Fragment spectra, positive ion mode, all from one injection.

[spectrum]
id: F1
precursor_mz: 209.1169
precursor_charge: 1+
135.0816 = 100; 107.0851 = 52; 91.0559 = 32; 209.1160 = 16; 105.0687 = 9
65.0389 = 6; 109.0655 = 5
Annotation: Composition C12H17O3+; not identified further. tR 0.6 min.
Peak assignments: 65.0389 C5H5+ | 107.0851 C8H11+ | 109.0655 C7H9O+ | 135.0816 C9H11O+ (C3H6O2 lost) | 209.1160 C12H17O3+ (precursor)

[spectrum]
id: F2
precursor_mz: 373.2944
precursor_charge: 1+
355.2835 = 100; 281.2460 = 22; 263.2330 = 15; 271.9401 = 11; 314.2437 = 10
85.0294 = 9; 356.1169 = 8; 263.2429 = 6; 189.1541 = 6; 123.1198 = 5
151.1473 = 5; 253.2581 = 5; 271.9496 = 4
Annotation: Composition C21H41O5+; not identified further. This ion alone may not settle the call. tR 1.3 min.
Peak assignments: 85.0294 C4H5O2+ | 355.2835 C21H39O4+ (H2O lost)

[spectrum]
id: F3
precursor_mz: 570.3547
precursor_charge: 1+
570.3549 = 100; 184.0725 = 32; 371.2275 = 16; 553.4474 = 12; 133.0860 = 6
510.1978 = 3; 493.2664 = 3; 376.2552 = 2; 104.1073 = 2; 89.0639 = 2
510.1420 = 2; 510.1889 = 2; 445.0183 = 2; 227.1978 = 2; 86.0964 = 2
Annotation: lysophosphatidylcholine; LPC 22:5; C30H52NO7P; [M+H]+. The chain is known only by its carbons and double bonds. tR 1.7 min.
Peak assignments: 86.0964 C5H12N+ | 104.1073 C5H14NO+ | 184.0725 C5H15NO4P+ | 570.3549 C30H53NO7P+ (precursor)

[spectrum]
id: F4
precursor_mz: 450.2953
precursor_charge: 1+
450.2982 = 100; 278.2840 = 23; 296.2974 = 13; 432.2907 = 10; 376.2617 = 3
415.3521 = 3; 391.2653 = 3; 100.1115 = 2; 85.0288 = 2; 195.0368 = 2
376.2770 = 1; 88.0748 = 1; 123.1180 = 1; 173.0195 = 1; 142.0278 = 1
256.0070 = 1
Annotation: Composition C22H45NO6P+; not identified further. Likely class: Glycerophospholipids. tR 1.9 min.
Peak assignments: 85.0288 C4H5O2+ | 88.0748 C4H10NO+ | 100.1115 C6H14N+ | 123.1180 C9H15+ | 142.0278 C2H9NO4P+ | 278.2840 C19H36N+ | 296.2974 C19H38NO+ | 376.2617 C19H39NO4P+ (C3H6O2 lost) | 432.2907 C22H43NO5P+ (H2O lost) | 450.2982 C22H45NO6P+ (precursor)

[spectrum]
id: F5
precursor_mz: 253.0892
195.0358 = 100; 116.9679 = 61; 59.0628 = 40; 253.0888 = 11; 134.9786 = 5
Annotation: Not annotated. tR 2.6 min.

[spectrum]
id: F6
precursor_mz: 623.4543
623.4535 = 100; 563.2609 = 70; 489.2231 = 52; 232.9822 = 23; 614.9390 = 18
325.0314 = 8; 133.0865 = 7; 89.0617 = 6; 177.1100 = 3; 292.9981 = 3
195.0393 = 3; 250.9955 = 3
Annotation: Unknown. tR 2.8 min.

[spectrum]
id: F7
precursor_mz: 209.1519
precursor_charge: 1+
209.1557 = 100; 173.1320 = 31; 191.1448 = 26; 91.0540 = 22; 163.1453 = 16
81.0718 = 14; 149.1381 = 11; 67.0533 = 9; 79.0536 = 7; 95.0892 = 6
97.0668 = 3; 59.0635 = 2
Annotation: Composition C13H21O2+; not identified further. tR 3.2 min.
Peak assignments: 67.0533 C5H7+ | 79.0536 C6H7+ | 91.0540 C7H7+ | 173.1320 C13H17+ (2 H2O lost) | 191.1448 C13H19O+ (H2O lost) | 209.1557 C13H21O2+ (precursor)

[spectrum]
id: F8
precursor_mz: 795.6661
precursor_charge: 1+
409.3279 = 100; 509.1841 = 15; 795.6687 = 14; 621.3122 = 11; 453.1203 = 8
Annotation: Likely formula C23H46O4 ([2M+Na]+, ion C46H92NaO8+). This ion alone may not settle the call. tR 4.8 min.
Peak assignments: 409.3279 C23H46NaO4+ | 795.6687 C46H92NaO8+ (precursor)

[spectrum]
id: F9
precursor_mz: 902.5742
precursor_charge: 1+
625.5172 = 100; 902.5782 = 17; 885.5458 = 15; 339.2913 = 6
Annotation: phosphatidylinositol; PI 38:5; C47H81O13P; [M+NH4]+. Only the total of carbons and double bonds is known. tR 5.4 min.
Peak assignments: 339.2913 C21H39O3+ | 885.5458 C47H82O13P+ (NH3 lost) | 902.5782 C47H85NO13P+ (precursor)

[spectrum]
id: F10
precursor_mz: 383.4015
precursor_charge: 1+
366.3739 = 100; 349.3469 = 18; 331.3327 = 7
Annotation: Composition C24H51N2O+; not identified further. tR 5.5 min.
Peak assignments: 366.3739 C24H48NO+ (NH3 lost)

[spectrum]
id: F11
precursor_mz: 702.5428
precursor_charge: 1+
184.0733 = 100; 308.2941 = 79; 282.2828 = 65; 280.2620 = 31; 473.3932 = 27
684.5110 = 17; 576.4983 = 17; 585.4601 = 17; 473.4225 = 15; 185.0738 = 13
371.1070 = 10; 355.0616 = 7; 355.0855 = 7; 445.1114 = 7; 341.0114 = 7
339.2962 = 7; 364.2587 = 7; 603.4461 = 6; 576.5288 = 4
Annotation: The ion is best explained as C39H77NO7P+. tR 5.8 min.
Peak assignments: 184.0733 C5H15NO4P+ | 308.2941 C20H38NO+ | 576.4983 C36H66NO4+ | 684.5110 C39H73O7P+•

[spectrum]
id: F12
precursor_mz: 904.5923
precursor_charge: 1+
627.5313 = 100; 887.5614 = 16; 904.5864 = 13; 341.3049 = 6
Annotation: Likely formula C47H83O13P ([M+NH4]+, ion C47H87NO13P+). Likely class: Glycerophospholipids. tR 5.9 min.
Peak assignments: 341.3049 C21H41O3+ | 887.5614 C47H84O13P+ (NH3 lost) | 904.5864 C47H87NO13P+ (precursor)

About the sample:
Organism or sample type: Mus musculus
Time: 36 weeks of age
Genotype: wild type
Treatment: control diet
Method: QTOF positive mode
Strain: BL6 (C57BL/6J)
Material: sciatic nerve
Data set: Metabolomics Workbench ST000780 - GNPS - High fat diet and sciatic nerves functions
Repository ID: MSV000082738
